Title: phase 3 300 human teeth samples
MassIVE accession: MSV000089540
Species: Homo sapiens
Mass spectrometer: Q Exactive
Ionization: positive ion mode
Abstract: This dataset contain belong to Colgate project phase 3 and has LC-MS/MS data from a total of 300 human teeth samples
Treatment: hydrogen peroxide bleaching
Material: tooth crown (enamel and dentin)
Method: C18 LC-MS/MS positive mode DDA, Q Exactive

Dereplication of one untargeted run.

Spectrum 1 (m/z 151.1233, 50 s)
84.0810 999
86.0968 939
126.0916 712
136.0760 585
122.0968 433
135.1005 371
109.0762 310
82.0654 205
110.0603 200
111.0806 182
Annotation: Ion formula C9H15N2+; adduct and structure open.
Peak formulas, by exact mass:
- m/z 122.0968 C8H12N+ (loss of CH3N)
- m/z 109.0762 C6H9N2+ (loss of C3H6)
- m/z 86.0968 C5H12N+ (loss of C4H3N)
- m/z 84.0810 C5H10N+ (loss of C4H5N)
- m/z 82.0654 C5H8N+ (loss of C4H7N)

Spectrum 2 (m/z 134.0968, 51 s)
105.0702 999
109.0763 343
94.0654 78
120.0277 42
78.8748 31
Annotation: Ion formula C9H12N+; adduct and structure open.
Peak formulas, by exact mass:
- m/z 105.0702 C8H9+ (loss of CH3N)
- m/z 94.0654 C6H8N+ (loss of C3H4)

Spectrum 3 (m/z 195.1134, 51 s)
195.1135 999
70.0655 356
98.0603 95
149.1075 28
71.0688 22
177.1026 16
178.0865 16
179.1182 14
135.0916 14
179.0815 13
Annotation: Ion formula C10H15N2O2+; adduct and structure open.
Peak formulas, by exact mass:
- m/z 195.1135 C10H15N2O2+ precursor
- m/z 178.0865 C10H12NO2+ (loss of NH3)
- m/z 177.1026 C10H13N2O+ (loss of H2O)
- m/z 149.1075 C9H13N2+ (loss of CH2O2)
- m/z 98.0603 C5H8NO+ (loss of C5H7NO)
- m/z 70.0655 C4H8N+

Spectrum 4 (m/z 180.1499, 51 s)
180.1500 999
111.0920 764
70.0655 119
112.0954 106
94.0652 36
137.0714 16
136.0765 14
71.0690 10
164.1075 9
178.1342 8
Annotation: Ion formula C10H18N3+; adduct and structure open.
Peak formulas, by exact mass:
- m/z 180.1500 C10H18N3+ precursor
- m/z 111.0920 C6H11N2+ (loss of C4H7N)
- m/z 94.0652 C6H8N+ (loss of C4H10N2)
- m/z 70.0655 C4H8N+

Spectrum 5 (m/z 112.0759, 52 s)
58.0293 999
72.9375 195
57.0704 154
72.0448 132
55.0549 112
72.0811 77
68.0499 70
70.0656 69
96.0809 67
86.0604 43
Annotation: Ion formula C6H10NO+; adduct and structure open.
Peak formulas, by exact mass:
- m/z 86.0604 C4H8NO+ (loss of C2H2)
- m/z 72.0448 C3H6NO+ (loss of C3H4)
- m/z 70.0656 C4H8N+ (loss of C2H2O)
- m/z 68.0499 C4H6N+ (loss of C2H4O)
- m/z 58.0293 C2H4NO+ (loss of C4H6)
- m/z 57.0704 C4H9+ (loss of C2HNO)
- m/z 55.0549 C4H7+ (loss of C2H3NO)

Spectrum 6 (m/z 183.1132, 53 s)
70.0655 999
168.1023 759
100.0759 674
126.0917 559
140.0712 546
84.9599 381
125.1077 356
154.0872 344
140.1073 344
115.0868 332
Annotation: Tentative composition C9H15N2O2+.
Peak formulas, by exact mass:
- m/z 154.0872 C8H12NO2+ (loss of CH3N)
- m/z 140.1073 C8H14NO+ (loss of HNCO)
- m/z 140.0712 C7H10NO2+ (loss of C2H5N)
- m/z 126.0917 C7H12NO+ (loss of C2H3NO)
- m/z 125.1077 C7H13N2+ (loss of C2H2O2)
- m/z 115.0868 C5H11N2O+ (loss of C4H4O)
- m/z 100.0759 C5H10NO+ (loss of C4H5NO)
- m/z 70.0655 C4H8N+

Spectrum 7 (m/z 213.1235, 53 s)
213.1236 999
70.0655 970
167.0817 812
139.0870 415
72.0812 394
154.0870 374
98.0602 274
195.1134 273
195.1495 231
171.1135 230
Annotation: C10H17N2O3+; most likely C10H16N2O3 as [M+H]+. No structure assigned.
Peak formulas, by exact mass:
- m/z 213.1236 C10H17N2O3+ precursor
- m/z 195.1134 C10H15N2O2+ (loss of H2O)
- m/z 171.1135 C8H15N2O2+ (loss of C2H2O)
- m/z 167.0817 C8H11N2O2+ (loss of C2H6O)
- m/z 154.0870 C8H12NO2+ (loss of C2H5NO)
- m/z 139.0870 C7H11N2O+ (loss of C3H6O2)
- m/z 98.0602 C5H8NO+
- m/z 72.0812 C4H10N+
- m/z 70.0655 C4H8N+

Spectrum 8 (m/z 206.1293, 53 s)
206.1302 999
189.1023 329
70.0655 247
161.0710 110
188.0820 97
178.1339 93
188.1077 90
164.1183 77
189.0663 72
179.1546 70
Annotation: Tentative composition C11H16N3O+.
Peak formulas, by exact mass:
- m/z 206.1302 C11H16N3O+ precursor
- m/z 189.1023 C11H13N2O+ (loss of NH3)
- m/z 178.1339 C10H16N3+ (loss of CO)
- m/z 164.1183 C9H14N3+ (loss of C2H2O)
- m/z 161.0710 C9H9N2O+ (loss of C2H7N)
- m/z 70.0655 C4H8N+
